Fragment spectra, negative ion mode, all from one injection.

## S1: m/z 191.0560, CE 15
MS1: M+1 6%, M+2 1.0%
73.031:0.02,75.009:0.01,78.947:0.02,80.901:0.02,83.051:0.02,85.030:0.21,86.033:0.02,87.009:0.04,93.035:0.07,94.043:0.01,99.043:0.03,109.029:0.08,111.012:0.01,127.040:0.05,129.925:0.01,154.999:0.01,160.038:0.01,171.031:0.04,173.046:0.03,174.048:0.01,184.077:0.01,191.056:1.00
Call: [M-H]- of C7H12O6. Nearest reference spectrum Quinic acid, O=C(O)C1(O)CC(O)C(O)C(O)C1; the fit is partial, so an isomer is as likely. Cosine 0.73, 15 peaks. Elutes at 0.8 min.
Peaks: 73.031: C3H5O2-; 83.051: C5H7O-; 85.030: C4H5O2-; 87.009: C3H3O3-; 93.035: C6H5O- (CH6O5 lost); 109.029: C6H5O2- (CH6O4 lost); 127.040: C6H7O3- (CH2O2 + H2O lost); 173.046: C7H9O5- (H2O lost); 191.056: C7H11O6- (precursor)

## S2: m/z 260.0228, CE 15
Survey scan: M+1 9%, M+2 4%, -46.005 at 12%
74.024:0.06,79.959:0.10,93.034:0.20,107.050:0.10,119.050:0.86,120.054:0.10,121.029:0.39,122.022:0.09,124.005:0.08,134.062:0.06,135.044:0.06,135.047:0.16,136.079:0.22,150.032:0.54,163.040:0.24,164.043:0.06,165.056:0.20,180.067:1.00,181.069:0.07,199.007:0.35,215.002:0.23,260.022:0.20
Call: The ion is C9H10NO6S-. Confidence 1.00. Elutes at 0.9 min.
Peaks: 74.024: C2H4NO2-; 93.034: C6H5O-; 107.050: C7H7O-; 119.050: C8H7O-; 121.029: C7H5O2-; 134.062: C8H8NO-; 163.040: C9H7O3- (H3NO3S lost); 165.056: C9H9O3- (HNO3S lost); 180.067: C9H10NO3- (SO3 lost); 199.007: C8H7O4S- (CH3NO2 lost); 215.002: C8H7O5S- (CH3NO lost); 260.022: C9H10NO6S- (precursor)

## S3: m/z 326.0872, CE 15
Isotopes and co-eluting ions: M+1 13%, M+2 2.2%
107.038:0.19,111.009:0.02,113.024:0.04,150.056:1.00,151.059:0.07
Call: C14H16NO8-; most likely C14H17NO8 as [M-H]-. No structure assigned. Confidence 0.98. Elutes at 0.9 min.
Peaks: 150.056: C8H8NO2-

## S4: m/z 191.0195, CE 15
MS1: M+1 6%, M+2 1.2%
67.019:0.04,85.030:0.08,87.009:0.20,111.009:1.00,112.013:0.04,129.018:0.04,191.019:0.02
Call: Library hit: Citric acid; C6H8O7; [M-H]-; O=C(O)CC(O)(CC(=O)O)C(=O)O. A positional isomer or stereoisomer could give the same spectrum. (Organic acids and derivatives > Carboxylic acids and derivatives). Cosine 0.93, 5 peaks. Elutes at 1.1 min.
Peaks: 85.030: C4H5O2-; 87.009: C3H3O3-; 111.009: C5H3O3- (CH4O4 lost); 191.019: C6H7O7- (precursor)

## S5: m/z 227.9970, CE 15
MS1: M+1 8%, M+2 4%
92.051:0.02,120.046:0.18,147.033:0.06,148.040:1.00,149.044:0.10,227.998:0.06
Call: C8H6NO5S-; most likely C8H7NO5S as [M-H]-. No structure assigned. Confidence 0.99. Elutes at 1.1 min.
Structure candidates for C8H7NO5S [M-H]-, most likely first: 22% (2-oxo-1,3-dihydroindol-5-yl) hydrogen sulfate, O=C1Cc2cc(OS(=O)(=O)O)ccc2N1; 7% (5-hydroxy-1H-indol-6-yl) hydrogen sulfate, O=S(=O)(O)Oc1cc2[nH]ccc2cc1O; 4% O=C1Cc2ccc(OS(=O)(=O)O)cc2N1 (in silico); 67% not listed
Peaks: 120.046: C7H6NO-; 148.040: C8H6NO2- (SO3 lost); 227.998: C8H6NO5S- (precursor)

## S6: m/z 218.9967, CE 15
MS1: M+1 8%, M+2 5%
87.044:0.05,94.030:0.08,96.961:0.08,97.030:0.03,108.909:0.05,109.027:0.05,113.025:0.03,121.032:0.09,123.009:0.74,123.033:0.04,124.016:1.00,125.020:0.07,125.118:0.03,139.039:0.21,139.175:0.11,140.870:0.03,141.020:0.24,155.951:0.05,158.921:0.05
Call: The ion is C7H7O6S-. Likely class: Organic sulfuric acids and derivatives. Confidence 0.99. Elutes at 1.2 min.
Peaks: 96.961: HO4S-; 139.039: C7H7O3- (SO3 lost); 141.020: C6H5O4- (CH2O2S lost)

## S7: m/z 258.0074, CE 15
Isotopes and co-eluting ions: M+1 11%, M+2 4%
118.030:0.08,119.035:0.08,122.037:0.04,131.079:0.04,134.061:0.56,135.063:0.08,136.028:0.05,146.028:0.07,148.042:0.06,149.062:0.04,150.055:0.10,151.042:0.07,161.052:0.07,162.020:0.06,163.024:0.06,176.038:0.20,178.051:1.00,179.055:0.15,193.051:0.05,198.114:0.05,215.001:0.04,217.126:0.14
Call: C9H8NO6S-; most likely C9H9NO6S as [M-H]-. No structure assigned. Confidence 0.93. Elutes at 1.5 min.
Peaks: 118.030: C7H4NO-; 134.061: C8H8NO-; 148.042: C8H6NO2-; 150.055: C8H8NO2-; 151.042: C8H7O3-; 178.051: C9H8NO3- (SO3 lost); 215.001: C8H7O5S- (HNCO lost)

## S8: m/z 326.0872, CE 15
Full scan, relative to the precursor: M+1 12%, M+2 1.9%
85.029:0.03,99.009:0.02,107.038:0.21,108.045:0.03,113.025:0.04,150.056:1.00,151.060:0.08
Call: The ion is C14H16NO8-. Confidence 0.98. Elutes at 1.8 min.
Peaks: 150.056: C8H8NO2-

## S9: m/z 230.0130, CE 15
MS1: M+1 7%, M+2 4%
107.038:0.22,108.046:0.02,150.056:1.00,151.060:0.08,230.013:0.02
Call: The ion is C8H8NO5S-. Confidence 1.00. Elutes at 1.9 min.
Peaks: 150.056: C8H8NO2- (SO3 lost); 230.013: C8H8NO5S- (precursor)

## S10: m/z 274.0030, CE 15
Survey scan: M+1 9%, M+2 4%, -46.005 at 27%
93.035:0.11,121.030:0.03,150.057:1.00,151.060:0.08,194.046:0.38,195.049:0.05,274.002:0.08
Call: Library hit: 4-Hydroxyhippuric acid sulfate; C9H9NO7S; [M-H]-; O=C(O)CNC(=O)c1cccc(OS(=O)(=O)O)c1. Class: Carboxylic acids and derivatives. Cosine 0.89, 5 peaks. Elutes at 1.9 min.
Peaks: 93.035: C6H5O-; 121.030: C7H5O2-; 150.057: C8H8NO2-; 194.046: C9H8NO4- (*Oc1cccc(C(=O)NCC(=O)O)c1); 274.002: C9H8NO7S- (precursor)

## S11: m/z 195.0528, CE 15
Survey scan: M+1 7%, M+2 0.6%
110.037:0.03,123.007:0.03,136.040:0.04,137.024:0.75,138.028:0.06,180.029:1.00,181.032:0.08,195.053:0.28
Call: C7H7N4O3-; most likely C7H8N4O3 as [M-H]-. No structure assigned. Confidence 0.99. Elutes at 2.0 min.
Structure candidates for C7H8N4O3 [M-H]-, most likely first: 40% 1,7-dimethyluric acid, Cn1c(=O)[nH]c2[nH]c(=O)n(C)c2c1=O; 7% 6,8-dihydroxy-3,7-dimethylpurin-2-one, Cn1c(=O)[nH]c(=O)c2c1[nH]c(=O)n2C; 5% 3-hydroxy-1,8-dimethyl-7H-purine-2,6-dione, Cc1nc2c([nH]1)c(=O)n(C)c(=O)n2O; 3% 1,9-dimethyluric acid, Cn1c(=O)[nH]c2c([nH]c(=O)n2C)c1=O; 45% not listed

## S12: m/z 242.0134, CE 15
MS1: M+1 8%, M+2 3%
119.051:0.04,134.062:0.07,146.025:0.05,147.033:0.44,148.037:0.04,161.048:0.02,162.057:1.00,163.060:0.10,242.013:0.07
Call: C9H8NO5S-; most likely C9H9NO5S as [M-H]-. No structure assigned. Likely class: Organic sulfuric acids and derivatives. Confidence 0.93. Elutes at 2.0 min.
Structure candidates for C9H9NO5S [M-H]-, most likely first: 18% (6-methoxy-1H-indol-5-yl) hydrogen sulfate, COc1cc2[nH]ccc2cc1OS(=O)(=O)O; 5% COc1cc2cc[nH]c2cc1OS(=O)(=O)O (in silico); 3% COc1ccc2[nH]cc(OS(=O)(=O)O)c2c1 (in silico); 74% not listed
Peaks: 134.062: C8H8NO-; 162.057: C9H8NO2- (SO3 lost); 242.013: C9H8NO5S- (precursor)

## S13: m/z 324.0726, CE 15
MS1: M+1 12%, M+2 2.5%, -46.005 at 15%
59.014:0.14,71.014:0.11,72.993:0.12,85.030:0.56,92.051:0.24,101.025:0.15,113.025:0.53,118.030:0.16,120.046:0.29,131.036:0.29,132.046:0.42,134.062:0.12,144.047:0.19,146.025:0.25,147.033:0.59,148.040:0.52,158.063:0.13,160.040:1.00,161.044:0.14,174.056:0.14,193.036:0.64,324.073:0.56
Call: The ion is C14H14NO8-. Confidence 0.99. Elutes at 2.0 min.
Peaks: 59.014: C2H3O2-; 71.014: C3H3O2-; 72.993: C2HO3-; 85.030: C4H5O2-; 92.051: C6H6N-; 101.025: C4H5O3-; 113.025: C5H5O3-; 118.030: C7H4NO-; 120.046: C7H6NO-; 131.036: C5H7O4-; 132.046: C8H6NO-; 134.062: C8H8NO-; 144.047: C9H6NO-; 148.040: C8H6NO2-; 160.040: C9H6NO2-; 174.056: C10H8NO2-; 193.036: C6H9O7-; 324.073: C14H14NO8- (precursor)

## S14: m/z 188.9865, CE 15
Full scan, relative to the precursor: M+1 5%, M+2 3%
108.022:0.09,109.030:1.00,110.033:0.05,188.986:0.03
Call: C6H5O5S-; most likely C6H6O5S as [M-H]-. No structure assigned. Likely class: Organic sulfuric acids and derivatives. Confidence 0.98. Elutes at 2.1 min.
Structure candidates for C6H6O5S [M-H]-, most likely first: 46% Pyrocatechol sulfate, O=S(=O)(O)Oc1ccccc1O; 54% not listed
Peaks: 109.030: C6H5O2- (SO3 lost); 188.986: C6H5O5S- (precursor)

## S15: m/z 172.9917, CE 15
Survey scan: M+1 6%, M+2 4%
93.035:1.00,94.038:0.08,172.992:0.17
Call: [M-H]- of C6H6O4S: Phenylsulfate, O=S(=O)(O)Oc1ccccc1. Likely class: Organic sulfuric acids and derivatives. Confidence 0.94. Elutes at 2.3 min.
Structure candidates for C6H6O4S [M-H]-, most likely first: 94% Phenylsulfate, O=S(=O)(O)Oc1ccccc1; 6% not listed
Peaks: 93.035: C6H5O- (*Oc1ccccc1); 172.992: C6H5O4S- (precursor)

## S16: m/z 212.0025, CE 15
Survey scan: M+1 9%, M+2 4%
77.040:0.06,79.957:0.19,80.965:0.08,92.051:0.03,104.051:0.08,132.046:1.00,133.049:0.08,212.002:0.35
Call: C8H7NO4S, seen as [M-H]-. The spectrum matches Indoxyl sulfate, O=S(=O)(O)Oc1c[nH]c2ccccc12 (MSI level 2). Stereochemistry is not determined. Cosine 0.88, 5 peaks. Elutes at 2.3 min.
Peaks: 77.040: C6H5-; 80.965: HO3S-; 104.051: C7H6N-; 132.046: C8H6NO- (*Oc1c[nH]c2ccccc12); 212.002: C8H6NO4S- (precursor)

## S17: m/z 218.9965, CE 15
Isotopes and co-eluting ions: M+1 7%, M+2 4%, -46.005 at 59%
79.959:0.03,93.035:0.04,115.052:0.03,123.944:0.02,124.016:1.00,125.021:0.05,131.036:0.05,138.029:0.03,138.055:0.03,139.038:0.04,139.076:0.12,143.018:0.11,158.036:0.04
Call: The ion is C7H7O6S-. Likely class: Organic sulfuric acids and derivatives. Confidence 0.99. Elutes at 2.4 min.
Peaks: 93.035: C6H5O-; 131.036: C5H7O4- (C2O2S lost)

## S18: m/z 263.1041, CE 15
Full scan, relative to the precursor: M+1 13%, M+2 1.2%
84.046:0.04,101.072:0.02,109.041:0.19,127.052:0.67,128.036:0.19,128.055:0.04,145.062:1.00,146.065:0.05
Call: [M-H]-, C13H16N2O4, NC(=O)CCC(NC(=O)Cc1ccccc1)C(=O)O, Phenylacetylglutamine [level 2]. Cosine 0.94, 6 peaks. Elutes at 2.4 min.
Peaks: 84.046: C4H6NO-; 101.072: C4H9N2O-; 109.041: C5H5N2O-; 127.052: C5H7N2O2-; 128.036: C5H6NO3- (*C(CCC(N)=O)C(=O)O); 145.062: C5H9N2O3- (*NC(CCC(N)=O)C(=O)O)

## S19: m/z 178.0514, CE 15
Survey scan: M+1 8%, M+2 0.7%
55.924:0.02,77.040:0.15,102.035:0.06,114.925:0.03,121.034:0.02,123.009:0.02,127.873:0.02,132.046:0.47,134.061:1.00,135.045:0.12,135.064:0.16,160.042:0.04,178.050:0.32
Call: The ion is C9H8NO3-. Confidence 1.00. Elutes at 2.5 min.
Peaks: 77.040: C6H5-; 102.035: C7H4N- (C2H4O3 lost); 132.046: C8H6NO- (CH2O2 lost); 134.061: C8H8NO- (CO2 lost); 135.045: C8H7O2- (HNCO lost); 178.050: C9H8NO3- (precursor)

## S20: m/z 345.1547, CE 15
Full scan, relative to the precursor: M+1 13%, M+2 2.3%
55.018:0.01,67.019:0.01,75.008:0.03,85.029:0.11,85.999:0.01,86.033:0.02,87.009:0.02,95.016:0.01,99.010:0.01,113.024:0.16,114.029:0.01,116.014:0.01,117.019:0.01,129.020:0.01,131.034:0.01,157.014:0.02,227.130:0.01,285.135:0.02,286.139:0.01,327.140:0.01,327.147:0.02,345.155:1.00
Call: The ion is C16H25O8-. Confidence 0.99. Elutes at 2.8 min.
Peaks: 55.018: C3H3O-; 67.019: C4H3O-; 75.008: C2H3O3-; 85.029: C4H5O2-; 87.009: C3H3O3-; 99.010: C4H3O3-; 113.024: C5H5O3-; 117.019: C4H5O4-; 129.020: C5H5O4-; 157.014: C6H5O5-; 227.130: C12H19O4-; 285.135: C14H21O6- (C2H4O2 lost); 327.147: C16H23O7- (H2O lost); 345.155: C16H25O8- (precursor)

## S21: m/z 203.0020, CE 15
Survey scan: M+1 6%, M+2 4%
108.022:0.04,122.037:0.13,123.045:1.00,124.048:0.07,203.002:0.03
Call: C7H7O5S-; most likely C7H8O5S as [M-H]-. No structure assigned. Likely class: Organic sulfuric acids and derivatives. Confidence 0.97. Elutes at 2.8 min.
Structure candidates for C7H8O5S [M-H]-, most likely first: 26% 2-Methoxyphenol sulfate, COc1ccccc1OS(=O)(=O)O; 7% 3-Methoxyphenol sulfate, COc1cccc(OS(=O)(=O)O)c1; 67% not listed
Peaks: 123.045: C7H7O2- (SO3 lost); 203.002: C7H7O5S- (precursor)

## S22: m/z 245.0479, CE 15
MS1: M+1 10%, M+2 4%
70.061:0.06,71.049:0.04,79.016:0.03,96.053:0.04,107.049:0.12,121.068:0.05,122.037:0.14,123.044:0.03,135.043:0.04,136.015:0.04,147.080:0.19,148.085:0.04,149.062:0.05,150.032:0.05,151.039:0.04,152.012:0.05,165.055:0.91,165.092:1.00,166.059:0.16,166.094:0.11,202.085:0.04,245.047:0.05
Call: C10H13O5S-; most likely C10H14O5S as [M-H]-. No structure assigned. Likely class: Organic sulfuric acids and derivatives. Confidence 0.94. Elutes at 2.9 min.
Peaks: 107.049: C7H7O-; 147.080: C10H11O- (H2O4S lost); 149.062: C9H9O2- (CH4O3S lost); 151.039: C8H7O3- (C2H6O2S lost); 165.055: C9H9O3- (CH4O2S lost); 165.092: C10H13O2- (SO3 lost); 245.047: C10H13O5S- (precursor)

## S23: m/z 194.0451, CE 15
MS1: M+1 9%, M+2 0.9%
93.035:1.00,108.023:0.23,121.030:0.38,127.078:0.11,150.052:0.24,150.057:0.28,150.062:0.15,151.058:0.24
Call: C9H8NO4-; most likely C9H9NO4 as [M-H]-. No structure assigned. Confidence 0.99. Elutes at 3.0 min.
Peaks: 93.035: C6H5O-; 121.030: C7H5O2- (C2H3NO2 lost); 150.057: C8H8NO2- (CO2 lost)

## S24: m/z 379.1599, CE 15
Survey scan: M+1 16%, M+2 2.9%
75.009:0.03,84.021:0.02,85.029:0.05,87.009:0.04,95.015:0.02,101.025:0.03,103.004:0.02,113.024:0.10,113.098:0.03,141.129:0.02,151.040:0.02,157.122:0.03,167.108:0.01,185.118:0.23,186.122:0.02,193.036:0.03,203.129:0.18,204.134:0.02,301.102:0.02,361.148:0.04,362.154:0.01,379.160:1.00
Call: C16H27O10-; most likely C16H28O10 as [M-H]-. No structure assigned. Confidence 0.92. Elutes at 3.2 min.
Peaks: 75.009: C2H3O3-; 85.029: C4H5O2-; 87.009: C3H3O3-; 95.015: C5H3O2-; 101.025: C4H5O3-; 103.004: C3H3O4-; 113.024: C5H5O3-; 113.098: C7H13O-; 141.129: C9H17O-; 151.040: C8H7O3-; 157.122: C9H17O2-; 167.108: C10H15O2-; 185.118: C10H17O3-; 193.036: C6H9O7-; 203.129: C10H19O4-; 361.148: C16H25O9- (H2O lost); 379.160: C16H27O10- (precursor)

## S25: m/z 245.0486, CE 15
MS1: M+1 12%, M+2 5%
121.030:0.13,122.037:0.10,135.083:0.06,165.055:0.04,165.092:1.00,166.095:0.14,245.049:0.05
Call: C10H13O5S-; most likely C10H14O5S as [M-H]-. No structure assigned. Confidence 0.99. Elutes at 3.5 min.
Structure candidates for C10H14O5S [M-H]-, most likely first: 14% CC(C)c1ccc(CO)cc1OS(=O)(=O)O (in silico); 86% not listed
Peaks: 121.030: C7H5O2-; 165.055: C9H9O3- (CH4O2S lost); 165.092: C10H13O2- (SO3 lost); 245.049: C10H13O5S- (precursor)

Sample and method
Instrument: Waters SYNAPT G2-S
